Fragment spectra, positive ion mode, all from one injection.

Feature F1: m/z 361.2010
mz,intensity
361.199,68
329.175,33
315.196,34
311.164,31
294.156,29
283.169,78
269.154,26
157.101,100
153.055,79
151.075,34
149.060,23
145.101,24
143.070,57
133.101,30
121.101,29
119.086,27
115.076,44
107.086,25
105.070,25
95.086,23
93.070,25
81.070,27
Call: No annotation. Observed at 9.9 min.

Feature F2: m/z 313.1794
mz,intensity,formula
313.179,100,C20H25O3+ precursor
295.169,42,C20H23O2+ (H2O lost)
211.112,32,C15H15O+
185.132,36,C14H17+
171.117,32,C13H15+
157.101,35,C12H13+
149.096,31,C10H13O+
147.080,36,C10H11O+
145.101,33,
143.086,32,C11H11+
137.096,47,C9H13O+
133.101,39,
123.044,72,C7H7O2+
121.101,49,
119.086,64,C9H11+
109.101,31,C8H13+
107.086,37,C8H11+
105.070,45,C8H9+
95.086,37,C7H11+
93.070,34,C7H9+
91.055,31,C7H7+
81.070,34,C6H9+
Call: The ion is C20H25O3+. Confidence 1.00. Observed at 9.9 min.

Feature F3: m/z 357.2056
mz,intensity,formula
357.205,100,C22H29O4+ precursor
339.196,37,C22H27O3+ (H2O lost)
171.117,35,C13H15+
157.101,35,C12H13+
149.096,37,C10H13O+
145.101,46,
143.085,37,C11H11+
135.081,35,
133.101,52,
131.086,50,
121.101,40,
119.086,58,C9H11+
117.070,42,C9H9+
109.101,45,C8H13+
109.065,47,C7H9O+
107.086,52,C8H11+
105.070,56,C8H9+
95.086,59,C7H11+
93.070,61,C7H9+
91.055,50,C7H7+
81.070,64,C6H9+
79.055,45,C6H7+
Call: The ion is C22H29O4+. Class: Prenol lipids. Confidence 1.00. Observed at 9.9 min.

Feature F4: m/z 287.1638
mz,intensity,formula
287.164,100,C18H23O3+ precursor
269.154,25,C18H21O2+ (H2O lost)
255.137,22,
227.143,34,C16H19O+ (C2H4O2 lost)
213.127,21,C15H17O+ (C3H6O2 lost)
173.132,18,C13H17+
171.117,28,C13H15+
159.117,26,C12H15+
157.101,23,C12H13+
147.080,19,C10H11O+
145.101,25,
143.085,22,C11H11+
133.101,25,
131.086,26,
121.101,22,
119.086,31,C9H11+
117.070,19,C9H9+
107.086,27,C8H11+
105.070,24,C8H9+
95.086,26,C7H11+
93.070,24,C7H9+
81.070,23,C6H9+
Call: The ion is C18H23O3+. Confidence 1.00. Observed at 9.9 min.

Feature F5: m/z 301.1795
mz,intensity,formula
301.180,100,C19H25O3+ precursor
283.169,46,C19H23O2+ (H2O lost)
269.153,32,C18H21O2+ (CH4O lost)
241.159,32,C17H21O+ (C2H4O2 lost)
227.143,30,C16H19O+ (C3H6O2 lost)
173.132,28,C13H17+
173.096,30,C12H13O+
159.117,30,C12H15+
157.101,42,C12H13+
145.101,38,
135.080,29,
133.101,57,
131.086,35,
121.101,32,
119.086,42,C9H11+
109.101,31,C8H13+
107.086,40,C8H11+
105.070,33,C8H9+
104.071,40,
95.086,44,C7H11+
93.070,39,C7H9+
81.070,45,C6H9+
Call: The ion is C19H25O3+. Confidence 1.00. Observed at 9.9 min.

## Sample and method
Source given for the study: environmental samples
MS platform: Q Exactive
Method: positive mode
Extract: PPL solid-phase extraction
Material: seawater dissolved organic matter
Dataset: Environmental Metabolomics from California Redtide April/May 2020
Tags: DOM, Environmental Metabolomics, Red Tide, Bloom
